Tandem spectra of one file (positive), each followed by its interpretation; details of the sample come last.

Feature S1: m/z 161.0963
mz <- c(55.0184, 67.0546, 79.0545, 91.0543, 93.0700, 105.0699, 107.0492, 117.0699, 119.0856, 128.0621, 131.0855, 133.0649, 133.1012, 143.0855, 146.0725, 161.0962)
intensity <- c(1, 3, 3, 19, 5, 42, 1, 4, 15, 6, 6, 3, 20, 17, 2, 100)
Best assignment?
Ion formula C11H13O+; adduct and structure open. Possibly formed in the source. Estimated probability 1.00. Retention time: 7.2 min.
Peaks:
- 67.0546: C5H7+ (loss of C6H6O)
- 79.0545: C6H7+ (loss of C5H6O)
- 91.0543: C7H7+ (loss of C4H6O)
- 93.0700: C7H9+ (loss of C4H4O)
- 105.0699: C8H9+ (loss of C3H4O)
- 117.0699: C9H9+ (loss of C2H4O)
- 119.0856: C9H11+ (loss of C2H2O)
- 128.0621: C10H8+•
- 131.0855: C10H11+ (loss of CH2O)
- 133.0649: C9H9O+ (loss of C2H4)
- 133.1012: C10H13+ (loss of CO)
- 143.0855: C11H11+ (loss of H2O)
- 161.0962: precursor

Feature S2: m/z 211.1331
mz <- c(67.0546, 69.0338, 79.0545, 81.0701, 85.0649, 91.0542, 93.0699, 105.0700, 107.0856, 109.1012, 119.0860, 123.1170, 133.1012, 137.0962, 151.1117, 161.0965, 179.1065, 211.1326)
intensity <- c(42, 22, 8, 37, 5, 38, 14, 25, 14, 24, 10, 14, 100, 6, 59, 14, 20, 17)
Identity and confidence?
C12H19O3+; most likely C12H18O3 as [M+H]+. No structure assigned. Estimated probability 0.81. Retention time: 7.2 min.
Peaks:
- 67.0546: C5H7+ (loss of C7H12O3)
- 69.0338: C4H5O+ (loss of C8H14O2)
- 79.0545: C6H7+ (loss of C6H12O3)
- 81.0701: C6H9+ (loss of C6H10O3)
- 85.0649: C5H9O+ (loss of C7H10O2)
- 91.0542: C7H7+ (loss of C5H12O3)
- 93.0699: C7H9+ (loss of C5H10O3)
- 105.0700: C8H9+ (loss of C4H10O3)
- 107.0856: C8H11+ (loss of C4H8O3)
- 109.1012: C8H13+ (loss of C4H6O3)
- 119.0860: C9H11+ (loss of C3H8O3)
- 123.1170: C9H15+ (loss of C3H4O3)
- 133.1012: C10H13+ (loss of C2H6O3)
- 137.0962: C9H13O+ (loss of C3H6O2)
- 151.1117: C10H15O+ (loss of C2H4O2)
- 161.0965: C11H13O+ (loss of CH6O2)
- 179.1065: C11H15O2+ (loss of CH4O)
- 211.1326: precursor

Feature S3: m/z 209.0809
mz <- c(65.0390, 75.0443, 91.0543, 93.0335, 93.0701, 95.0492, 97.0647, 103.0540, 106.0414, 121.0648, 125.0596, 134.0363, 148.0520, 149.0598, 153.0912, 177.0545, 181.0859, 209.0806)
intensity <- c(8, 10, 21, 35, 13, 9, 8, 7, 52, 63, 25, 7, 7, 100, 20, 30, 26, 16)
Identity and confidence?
Ion formula C11H13O4+; adduct and structure open. Estimated probability 1.00. Retention time: 7.3 min.
Peaks:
- 65.0390: C5H5+ (loss of C6H8O4)
- 75.0443: C3H7O2+ (loss of C8H6O2)
- 91.0543: C7H7+ (loss of C4H6O4)
- 93.0335: C6H5O+ (loss of C5H8O3)
- 93.0701: C7H9+ (loss of C4H4O4)
- 95.0492: C6H7O+ (loss of C5H6O3)
- 97.0647: C6H9O+ (loss of C5H4O3)
- 103.0540: C8H7+ (loss of C3H6O4)
- 106.0414: C7H6O+•
- 121.0648: C8H9O+ (loss of C3H4O3)
- 125.0596: C7H9O2+ (loss of C4H4O2)
- 149.0598: C9H9O2+ (loss of C2H4O2)
- 153.0912: C9H13O2+ (loss of C2O2)
- 177.0545: C10H9O3+ (loss of CH4O)
- 181.0859: C10H13O3+ (loss of CO)
- 209.0806: precursor

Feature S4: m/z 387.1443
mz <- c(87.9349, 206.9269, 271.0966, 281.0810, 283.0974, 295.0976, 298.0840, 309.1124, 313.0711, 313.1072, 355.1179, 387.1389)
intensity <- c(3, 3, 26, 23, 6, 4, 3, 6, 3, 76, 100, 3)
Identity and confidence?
Ion formula C21H23O7+; adduct and structure open. Estimated probability 0.98. Retention time: 7.3 min.
Peaks:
- 271.0966: C16H15O4+ (loss of C5H8O3)
- 281.0810: C17H13O4+ (loss of C4H10O3)
- 309.1124: C19H17O4+ (loss of C2H6O3)
- 313.1072: C18H17O5+ (loss of C3H6O2)
- 355.1179: C20H19O6+ (loss of CH4O)

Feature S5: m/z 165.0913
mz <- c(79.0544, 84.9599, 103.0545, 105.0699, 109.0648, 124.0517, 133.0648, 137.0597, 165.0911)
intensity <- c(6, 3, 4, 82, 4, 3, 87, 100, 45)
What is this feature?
[M+H]+ of Isoeugenol (C10H12O2); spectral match. c1(C=CC)ccc(O)c(OC)c1. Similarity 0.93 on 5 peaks. Retention time: 7.6 min.
Peaks:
- 105.0699: C8H9+ (loss of C2H4O2)
- 109.0648: C7H9O+ (loss of C3H4O)
- 133.0648: C9H9O+ (loss of CH4O)
- 137.0597: C8H9O2+ (loss of C2H4)
- 165.0911: precursor

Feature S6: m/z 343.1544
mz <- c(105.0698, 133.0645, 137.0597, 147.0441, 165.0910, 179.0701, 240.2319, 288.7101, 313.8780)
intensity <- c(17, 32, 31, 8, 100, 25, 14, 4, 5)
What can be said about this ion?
Ion formula C20H23O5+; adduct and structure open. Estimated probability 0.99. Retention time: 7.6 min.
Peaks:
- 105.0698: C8H9+
- 133.0645: C9H9O+
- 137.0597: C8H9O2+
- 147.0441: C9H7O2+ (loss of C11H16O3)
- 165.0910: C10H13O2+ (loss of C10H10O3)
- 179.0701: C10H11O3+ (loss of C10H12O2)

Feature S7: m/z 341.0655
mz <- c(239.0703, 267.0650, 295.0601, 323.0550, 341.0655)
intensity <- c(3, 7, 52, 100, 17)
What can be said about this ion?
C18H13O7+; most likely C18H12O7 as [M+H]+. No structure assigned. Estimated probability 0.81. Retention time: 7.8 min.
Peaks:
- 267.0650: C16H11O4+ (loss of C2H2O3)
- 295.0601: C17H11O5+ (loss of CH2O2)
- 323.0550: C18H11O6+ (loss of H2O)
- 341.0655: precursor
Candidates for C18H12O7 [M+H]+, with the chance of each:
- Austocystin I, COc1c2c(cc3oc4cccc(O)c4c(=O)c13)OC1OC=CC21O (0.07)
- O=C1C=C(O)Cc2c1c(O)c1c(O)c3c(cc1c2O)OC1OC=CC31 (0.05)
- COc1c2c(cc3c(=O)c4cccc(O)c4oc13)OC1OC=CC21O (0.04)
- something else (0.84)

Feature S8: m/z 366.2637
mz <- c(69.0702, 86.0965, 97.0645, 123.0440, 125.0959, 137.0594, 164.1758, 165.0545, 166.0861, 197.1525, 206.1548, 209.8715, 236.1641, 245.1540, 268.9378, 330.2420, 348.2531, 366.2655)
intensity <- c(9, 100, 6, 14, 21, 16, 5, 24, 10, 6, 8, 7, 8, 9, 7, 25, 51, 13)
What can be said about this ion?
Ion formula C21H36NO4+; adduct and structure open. Estimated probability 0.98. Retention time: 7.8 min.
Peaks:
- 69.0702: C5H9+
- 86.0965: C5H12N+
- 97.0645: C6H9O+
- 123.0440: C7H7O2+
- 125.0959: C8H13O+
- 137.0594: C8H9O2+
- 165.0545: C9H9O3+
- 166.0861: C9H12NO2+
- 206.1548: C13H20NO+ (loss of C8H16O3)
- 236.1641: C14H22NO2+ (loss of C7H14O2)
- 330.2420: C21H32NO2+ (loss of 2 H2O)
- 348.2531: C21H34NO3+ (loss of H2O)
- 366.2655: precursor

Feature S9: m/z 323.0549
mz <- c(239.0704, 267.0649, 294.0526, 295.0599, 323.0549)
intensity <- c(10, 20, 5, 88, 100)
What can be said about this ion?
Ion formula C18H11O6+; adduct and structure open. Estimated probability 0.96. Possibly an in-source product of S7. Retention time: 7.8 min.
Peaks:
- 239.0704: C15H11O3+ (loss of C3O3)
- 267.0649: C16H11O4+ (loss of C2O2)
- 295.0599: C17H11O5+ (loss of CO)
- 323.0549: precursor

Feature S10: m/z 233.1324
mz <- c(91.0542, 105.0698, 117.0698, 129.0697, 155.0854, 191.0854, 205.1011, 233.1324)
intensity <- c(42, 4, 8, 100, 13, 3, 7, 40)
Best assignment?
Ion formula C18H17+; adduct and structure open. Estimated probability 1.00. Retention time: 8.0 min.
Peaks:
- 91.0542: C7H7+ (loss of C11H10)
- 105.0698: C8H9+ (loss of C10H8)
- 117.0698: C9H9+ (loss of C9H8)
- 129.0697: C10H9+ (loss of C8H8)
- 155.0854: C12H11+ (loss of C6H6)
- 205.1011: C16H13+ (loss of C2H4)
- 233.1324: precursor

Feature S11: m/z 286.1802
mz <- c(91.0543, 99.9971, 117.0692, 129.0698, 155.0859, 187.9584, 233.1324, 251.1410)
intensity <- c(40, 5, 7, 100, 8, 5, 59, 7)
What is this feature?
Ion formula C18H24NO2+; adduct and structure open. Estimated probability 1.00. Retention time: 8.0 min.
Peaks:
- 91.0543: C7H7+ (loss of C11H17NO2)
- 117.0692: C9H9+ (loss of C9H15NO2)
- 129.0698: C10H9+ (loss of C8H15NO2)
- 155.0859: C12H11+ (loss of C6H13NO2)
- 233.1324: C18H17+ (loss of 2 H2O + NH3)
Candidates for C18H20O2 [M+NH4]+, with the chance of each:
- 3,6-diphenylcyclohexane-1,2-diol, OC1C(c2ccccc2)CCC(c2ccccc2)C1O (0.13)
- something else (0.87)

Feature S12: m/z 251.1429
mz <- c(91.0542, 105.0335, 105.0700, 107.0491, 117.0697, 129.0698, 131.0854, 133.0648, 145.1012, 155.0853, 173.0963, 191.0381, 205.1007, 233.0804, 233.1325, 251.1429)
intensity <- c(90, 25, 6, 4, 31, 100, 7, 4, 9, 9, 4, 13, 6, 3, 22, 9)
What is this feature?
Ion formula C18H19O+; adduct and structure open. Estimated probability 1.00. Retention time: 8.0 min.
Peaks:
- 91.0542: C7H7+ (loss of C11H12O)
- 105.0335: C7H5O+ (loss of C11H14)
- 105.0700: C8H9+ (loss of C10H10O)
- 107.0491: C7H7O+ (loss of C11H12)
- 117.0697: C9H9+ (loss of C9H10O)
- 129.0698: C10H9+ (loss of C8H10O)
- 131.0854: C10H11+ (loss of C8H8O)
- 133.0648: C9H9O+ (loss of C9H10)
- 145.1012: C11H13+ (loss of C7H6O)
- 155.0853: C12H11+ (loss of C6H8O)
- 205.1007: C16H13+ (loss of C2H6O)
- 233.1325: C18H17+ (loss of H2O)
- 251.1429: precursor

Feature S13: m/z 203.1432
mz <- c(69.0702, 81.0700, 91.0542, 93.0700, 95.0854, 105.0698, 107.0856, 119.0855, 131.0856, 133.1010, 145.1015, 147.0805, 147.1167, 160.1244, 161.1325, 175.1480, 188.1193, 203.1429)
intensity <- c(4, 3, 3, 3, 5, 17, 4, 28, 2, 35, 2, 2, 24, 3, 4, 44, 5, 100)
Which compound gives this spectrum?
Ion formula C14H19O+; adduct and structure open. Estimated probability 1.00. Retention time: 8.0 min.
Peaks:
- 69.0702: C5H9+ (loss of C9H10O)
- 81.0700: C6H9+ (loss of C8H10O)
- 91.0542: C7H7+ (loss of C7H12O)
- 93.0700: C7H9+ (loss of C7H10O)
- 95.0854: C7H11+ (loss of C7H8O)
- 105.0698: C8H9+ (loss of C6H10O)
- 107.0856: C8H11+ (loss of C6H8O)
- 119.0855: C9H11+ (loss of C5H8O)
- 131.0856: C10H11+ (loss of C4H8O)
- 133.1010: C10H13+ (loss of C4H6O)
- 145.1015: C11H13+ (loss of C3H6O)
- 147.0805: C10H11O+ (loss of C4H8)
- 147.1167: C11H15+ (loss of C3H4O)
- 161.1325: C12H17+ (loss of C2H2O)
- 175.1480: C13H19+ (loss of CO)
- 188.1193: C13H16O+•
- 203.1429: precursor

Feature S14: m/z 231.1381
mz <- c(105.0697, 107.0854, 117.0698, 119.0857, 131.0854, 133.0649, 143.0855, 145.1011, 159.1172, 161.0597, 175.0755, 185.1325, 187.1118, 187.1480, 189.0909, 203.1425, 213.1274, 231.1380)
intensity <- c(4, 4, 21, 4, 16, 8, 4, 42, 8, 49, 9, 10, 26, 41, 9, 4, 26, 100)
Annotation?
Ion formula C15H19O2+; adduct and structure open. Estimated probability 1.00. Retention time: 8.0 min.
Peaks:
- 105.0697: C8H9+ (loss of C7H10O2)
- 107.0854: C8H11+ (loss of C7H8O2)
- 117.0698: C9H9+ (loss of C6H10O2)
- 119.0857: C9H11+ (loss of C6H8O2)
- 131.0854: C10H11+ (loss of C5H8O2)
- 133.0649: C9H9O+ (loss of C6H10O)
- 143.0855: C11H11+ (loss of C4H8O2)
- 145.1011: C11H13+ (loss of C4H6O2)
- 159.1172: C12H15+ (loss of C3H4O2)
- 161.0597: C10H9O2+ (loss of C5H10)
- 175.0755: C11H11O2+ (loss of C4H8)
- 185.1325: C14H17+ (loss of CH2O2)
- 187.1118: C13H15O+ (loss of C2H4O)
- 187.1480: C14H19+ (loss of CO2)
- 189.0909: C12H13O2+ (loss of C3H6)
- 203.1425: C14H19O+ (loss of CO)
- 213.1274: C15H17O+ (loss of H2O)
- 231.1380: precursor

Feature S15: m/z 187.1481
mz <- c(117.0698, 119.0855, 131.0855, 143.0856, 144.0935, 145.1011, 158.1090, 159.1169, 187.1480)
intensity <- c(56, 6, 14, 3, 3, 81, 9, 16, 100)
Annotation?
Ion formula C14H19+; adduct and structure open. Estimated probability 1.00. Retention time: 8.1 min.
Peaks:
- 117.0698: C9H9+ (loss of C5H10)
- 119.0855: C9H11+ (loss of C5H8)
- 131.0855: C10H11+ (loss of C4H8)
- 143.0856: C11H11+ (loss of C3H8)
- 145.1011: C11H13+ (loss of C3H6)
- 158.1090: C12H14+•
- 159.1169: C12H15+ (loss of C2H4)
- 187.1480: precursor

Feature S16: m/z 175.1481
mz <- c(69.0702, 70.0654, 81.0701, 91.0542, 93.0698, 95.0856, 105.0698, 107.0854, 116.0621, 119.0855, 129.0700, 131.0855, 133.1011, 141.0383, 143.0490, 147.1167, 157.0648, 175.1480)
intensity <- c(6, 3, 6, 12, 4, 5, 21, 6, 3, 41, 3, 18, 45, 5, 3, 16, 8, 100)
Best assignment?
Ion formula C13H19+; adduct and structure open. Estimated probability 1.00. Retention time: 8.1 min.
Peaks:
- 69.0702: C5H9+ (loss of C8H10)
- 81.0701: C6H9+ (loss of C7H10)
- 91.0542: C7H7+ (loss of C6H12)
- 93.0698: C7H9+ (loss of C6H10)
- 95.0856: C7H11+ (loss of C6H8)
- 105.0698: C8H9+ (loss of C5H10)
- 107.0854: C8H11+ (loss of C5H8)
- 119.0855: C9H11+ (loss of C4H8)
- 131.0855: C10H11+ (loss of C3H8)
- 133.1011: C10H13+ (loss of C3H6)
- 147.1167: C11H15+ (loss of C2H4)
- 175.1480: precursor
Candidates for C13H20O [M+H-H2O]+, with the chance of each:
- 2,5,5-trimethyl-1,3,6,7-tetrahydronaphthalen-2-ol, CC1(O)CC=C2C(=CCCC2(C)C)C1 (0.12)
- CC1=CC2=CC(O)CC(C)(C)C2CC1 (in silico) (0.03)
- something else (0.85)

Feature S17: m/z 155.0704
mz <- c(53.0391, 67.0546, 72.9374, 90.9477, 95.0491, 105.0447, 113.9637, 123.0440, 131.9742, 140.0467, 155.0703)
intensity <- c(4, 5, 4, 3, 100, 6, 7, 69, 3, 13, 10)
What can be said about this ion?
Ion formula C8H11O3+; adduct and structure open. Possibly formed in the source. Estimated probability 1.00. Retention time: 8.2 min.
Peaks:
- 67.0546: C5H7+ (loss of C3H4O3)
- 95.0491: C6H7O+ (loss of C2H4O2)
- 123.0440: C7H7O2+ (loss of CH4O)
- 140.0467: C7H8O3+•
- 155.0703: precursor

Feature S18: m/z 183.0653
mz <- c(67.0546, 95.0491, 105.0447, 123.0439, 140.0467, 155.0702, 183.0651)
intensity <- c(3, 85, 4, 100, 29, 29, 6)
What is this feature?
Neutral formula C9H10O4 ([M+H]+); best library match Syringaldehyde, SMILES COc1cc(C=O)cc(OC)c1O. Retention time: 8.2 min.
Peaks:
- 67.0546: C5H7+ (loss of C4H4O4)
- 95.0491: C6H7O+ (loss of C3H4O3)
- 123.0439: C7H7O2+ (loss of C2H4O2)
- 140.0467: C7H8O3+•
- 155.0702: C8H11O3+ (loss of CO)
- 183.0651: precursor

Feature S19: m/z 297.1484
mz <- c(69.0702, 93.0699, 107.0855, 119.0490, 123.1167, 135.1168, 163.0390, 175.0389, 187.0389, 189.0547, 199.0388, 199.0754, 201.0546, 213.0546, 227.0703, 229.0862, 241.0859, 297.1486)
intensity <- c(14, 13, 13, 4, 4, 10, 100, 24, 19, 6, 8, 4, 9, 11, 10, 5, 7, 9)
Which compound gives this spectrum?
Ion formula C19H21O3+; adduct and structure open. Estimated probability 1.00. Retention time: 8.2 min.
Peaks:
- 69.0702: C5H9+
- 93.0699: C7H9+
- 107.0855: C8H11+ (loss of C11H10O3)
- 123.1167: C9H15+ (loss of C10H6O3)
- 135.1168: C10H15+ (loss of C9H6O3)
- 163.0390: C9H7O3+ (loss of C10H14)
- 175.0389: C10H7O3+ (loss of C9H14)
- 187.0389: C11H7O3+ (loss of C8H14)
- 189.0547: C11H9O3+ (loss of C8H12)
- 199.0388: C12H7O3+ (loss of C7H14)
- 201.0546: C12H9O3+ (loss of C7H12)
- 213.0546: C13H9O3+ (loss of C6H12)
- 227.0703: C14H11O3+ (loss of C5H10)
- 229.0862: C14H13O3+ (loss of C5H8)
- 241.0859: C15H13O3+ (loss of C4H8)
- 297.1486: precursor

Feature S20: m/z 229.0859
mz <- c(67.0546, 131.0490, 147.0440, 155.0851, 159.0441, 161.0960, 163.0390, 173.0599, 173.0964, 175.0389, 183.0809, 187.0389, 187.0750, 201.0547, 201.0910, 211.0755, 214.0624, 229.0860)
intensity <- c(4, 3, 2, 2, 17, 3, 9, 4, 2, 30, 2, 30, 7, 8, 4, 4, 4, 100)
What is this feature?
C14H13O3+; most likely C14H12O3 as [M+H]+. No structure assigned. Estimated probability 0.94. Retention time: 8.3 min.
Peaks:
- 67.0546: C5H7+ (loss of C9H6O3)
- 131.0490: C9H7O+ (loss of C5H6O2)
- 147.0440: C9H7O2+ (loss of C5H6O)
- 155.0851: C12H11+ (loss of C2H2O3)
- 159.0441: C10H7O2+ (loss of C4H6O)
- 163.0390: C9H7O3+ (loss of C5H6)
- 173.0599: C11H9O2+ (loss of C3H4O)
- 173.0964: C12H13O+ (loss of C2O2)
- 175.0389: C10H7O3+ (loss of C4H6)
- 183.0809: C13H11O+ (loss of CH2O2)
- 187.0389: C11H7O3+ (loss of C3H6)
- 187.0750: C12H11O2+ (loss of C2H2O)
- 201.0547: C12H9O3+ (loss of C2H4)
- 201.0910: C13H13O2+ (loss of CO)
- 211.0755: C14H11O2+ (loss of H2O)
- 214.0624: C13H10O3+•
- 229.0860: precursor
Candidates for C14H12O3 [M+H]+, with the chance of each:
- Seselin, CC1(C)C=Cc2c(ccc3ccc(=O)oc23)O1 (0.09)
- Xanthyletin, CC1(C)C=Cc2cc3ccc(=O)oc3cc2O1 (0.09)
- something else (0.82)

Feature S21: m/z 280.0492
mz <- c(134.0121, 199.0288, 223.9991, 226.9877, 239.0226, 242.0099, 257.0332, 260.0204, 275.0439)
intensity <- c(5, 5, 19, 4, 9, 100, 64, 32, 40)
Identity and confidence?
No annotation. Retention time: 8.3 min.

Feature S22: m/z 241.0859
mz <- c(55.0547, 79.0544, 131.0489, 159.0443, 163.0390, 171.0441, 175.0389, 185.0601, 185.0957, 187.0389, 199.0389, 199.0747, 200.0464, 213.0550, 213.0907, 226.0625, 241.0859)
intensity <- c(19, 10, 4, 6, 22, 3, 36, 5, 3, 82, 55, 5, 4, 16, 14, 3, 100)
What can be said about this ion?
Ion formula C15H13O3+; adduct and structure open. Estimated probability 0.99. Retention time: 8.3 min.
Peaks:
- 55.0547: C4H7+ (loss of C11H6O3)
- 79.0544: C6H7+ (loss of C9H6O3)
- 131.0489: C9H7O+ (loss of C6H6O2)
- 159.0443: C10H7O2+ (loss of C5H6O)
- 163.0390: C9H7O3+ (loss of C6H6)
- 175.0389: C10H7O3+ (loss of C5H6)
- 185.0601: C12H9O2+ (loss of C3H4O)
- 187.0389: C11H7O3+ (loss of C4H6)
- 199.0389: C12H7O3+ (loss of C3H6)
- 199.0747: C13H11O2+ (loss of C2H2O)
- 213.0550: C13H9O3+ (loss of C2H4)
- 213.0907: C14H13O2+ (loss of CO)
- 241.0859: precursor

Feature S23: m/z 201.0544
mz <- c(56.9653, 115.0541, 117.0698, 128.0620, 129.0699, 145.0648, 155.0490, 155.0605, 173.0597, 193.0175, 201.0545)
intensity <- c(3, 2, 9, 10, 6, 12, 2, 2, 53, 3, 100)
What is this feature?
Ion formula C12H9O3+; adduct and structure open. Estimated probability 1.00. Retention time: 8.3 min.
Peaks:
- 115.0541: C9H7+ (loss of C3H2O3)
- 117.0698: C9H9+ (loss of C3O3)
- 128.0620: C10H8+•
- 129.0699: C10H9+ (loss of C2O3)
- 145.0648: C10H9O+ (loss of C2O2)
- 173.0597: C11H9O2+ (loss of CO)
- 201.0545: precursor

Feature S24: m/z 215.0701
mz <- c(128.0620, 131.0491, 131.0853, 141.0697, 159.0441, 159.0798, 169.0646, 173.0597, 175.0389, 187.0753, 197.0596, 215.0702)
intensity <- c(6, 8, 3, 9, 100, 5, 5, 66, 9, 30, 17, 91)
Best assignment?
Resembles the [M+H-2H2O]+ spectrum of 8-hydroxy-3-(4-oxopentyl)-3,4-dihydroisochromen-1-one (CC(=O)CCCC1Cc2cccc(O)c2C(=O)O1, m/z 213.0910); the precursor differs by +O -CH2. That gives C13H11O3+. The scaffold is a hypothesis. Retention time: 8.3 min.
Peaks:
- 131.0491: C9H7O+ (loss of C4H4O2)
- 141.0697: C11H9+ (loss of C2H2O3)
- 159.0441: C10H7O2+ (loss of C3H4O)
- 159.0798: C11H11O+ (loss of C2O2)
- 169.0646: C12H9O+ (loss of CH2O2)
- 173.0597: C11H9O2+ (loss of C2H2O)
- 187.0753: C12H11O2+ (loss of CO)
- 197.0596: C13H9O2+ (loss of H2O)
- 215.0702: precursor

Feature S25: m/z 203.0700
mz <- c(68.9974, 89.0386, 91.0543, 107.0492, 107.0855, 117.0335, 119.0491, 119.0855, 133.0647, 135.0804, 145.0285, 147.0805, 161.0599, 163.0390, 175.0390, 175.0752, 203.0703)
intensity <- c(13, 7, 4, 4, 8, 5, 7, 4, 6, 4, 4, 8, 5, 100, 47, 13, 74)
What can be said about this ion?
Ion formula C12H11O3+; adduct and structure open. Estimated probability 0.97. Retention time: 8.3 min.
Peaks:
- 68.9974: C3HO2+ (loss of C9H10O)
- 89.0386: C7H5+ (loss of C5H6O3)
- 117.0335: C8H5O+ (loss of C4H6O2)
- 119.0491: C8H7O+ (loss of C4H4O2)
- 133.0647: C9H9O+ (loss of C3H2O2)
- 147.0805: C10H11O+ (loss of C2O2)
- 161.0599: C10H9O2+ (loss of C2H2O)
- 163.0390: C9H7O3+ (loss of C3H4)
- 175.0390: C10H7O3+ (loss of C2H4)
- 175.0752: C11H11O2+ (loss of CO)
- 203.0703: precursor

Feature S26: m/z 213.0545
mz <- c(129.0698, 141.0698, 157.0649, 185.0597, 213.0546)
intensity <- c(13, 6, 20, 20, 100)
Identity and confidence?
Ion formula C13H9O3+; adduct and structure open. Estimated probability 1.00. Retention time: 8.4 min.
Peaks:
- 129.0698: C10H9+ (loss of C3O3)
- 141.0698: C11H9+ (loss of C2O3)
- 157.0649: C11H9O+ (loss of C2O2)
- 185.0597: C12H9O2+ (loss of CO)
- 213.0546: precursor

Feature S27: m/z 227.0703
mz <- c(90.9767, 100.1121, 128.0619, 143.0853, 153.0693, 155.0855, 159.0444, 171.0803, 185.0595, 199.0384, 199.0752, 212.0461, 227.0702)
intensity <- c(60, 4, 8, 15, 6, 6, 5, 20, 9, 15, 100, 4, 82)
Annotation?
Ion formula C14H11O3+; adduct and structure open. Estimated probability 0.99. Retention time: 8.4 min.
Peaks:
- 143.0853: C11H11+ (loss of C3O3)
- 153.0693: C12H9+ (loss of C2H2O3)
- 155.0855: C12H11+ (loss of C2O3)
- 159.0444: C10H7O2+ (loss of C4H4O)
- 171.0803: C12H11O+ (loss of C2O2)
- 185.0595: C12H9O2+ (loss of C2H2O)
- 199.0384: C12H7O3+ (loss of C2H4)
- 199.0752: C13H11O2+ (loss of CO)
- 227.0702: precursor
Candidates, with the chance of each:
- 8-(2-hydroxypropan-2-yl)furo[2,3-h]chromen-2-one, CC(C)(O)c1cc2c(ccc3ccc(=O)oc32)o1 as [M+H-H2O]+ (0.04)
- 9-prop-2-enylfuro[3,2-g]chromen-7-one, C=CCc1c2occc2cc2ccc(=O)oc12 as [M+H]+ (0.04)
- Oroselone, C=C(C)c1cc2c(ccc3ccc(=O)oc32)o1 as [M+H]+ (0.03)
- something else (0.89)

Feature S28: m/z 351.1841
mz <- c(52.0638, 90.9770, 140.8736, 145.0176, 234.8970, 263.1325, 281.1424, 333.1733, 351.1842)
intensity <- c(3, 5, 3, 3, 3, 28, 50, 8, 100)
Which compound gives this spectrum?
No annotation. Retention time: 8.4 min.

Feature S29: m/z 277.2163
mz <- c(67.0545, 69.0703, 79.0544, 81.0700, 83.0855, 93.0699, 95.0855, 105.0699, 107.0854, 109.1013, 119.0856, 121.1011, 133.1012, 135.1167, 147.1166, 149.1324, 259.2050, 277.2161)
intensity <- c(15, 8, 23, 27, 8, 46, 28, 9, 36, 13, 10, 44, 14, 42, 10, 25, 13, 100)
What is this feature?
Ion formula C18H29O2+; adduct and structure open. Estimated probability 1.00. Retention time: 8.5 min.
Peaks:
- 67.0545: C5H7+
- 69.0703: C5H9+
- 79.0544: C6H7+ (loss of C12H22O2)
- 81.0700: C6H9+ (loss of C12H20O2)
- 83.0855: C6H11+ (loss of C12H18O2)
- 93.0699: C7H9+ (loss of C11H20O2)
- 95.0855: C7H11+ (loss of C11H18O2)
- 105.0699: C8H9+ (loss of C10H20O2)
- 107.0854: C8H11+ (loss of C10H18O2)
- 109.1013: C8H13+ (loss of C10H16O2)
- 119.0856: C9H11+ (loss of C9H18O2)
- 121.1011: C9H13+ (loss of C9H16O2)
- 133.1012: C10H13+ (loss of C8H16O2)
- 135.1167: C10H15+ (loss of C8H14O2)
- 147.1166: C11H15+ (loss of C7H14O2)
- 149.1324: C11H17+ (loss of C7H12O2)
- 259.2050: C18H27O+ (loss of H2O)
- 277.2161: precursor

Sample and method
Mass spectrometer: Q Exactive
Preparation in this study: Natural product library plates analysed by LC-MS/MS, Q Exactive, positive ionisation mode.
This injection: method: Q Exactive, positive mode; material: natural product library plate
Data set: NIH NPAC ACONN Natural Products - Q-Exactive - Positive
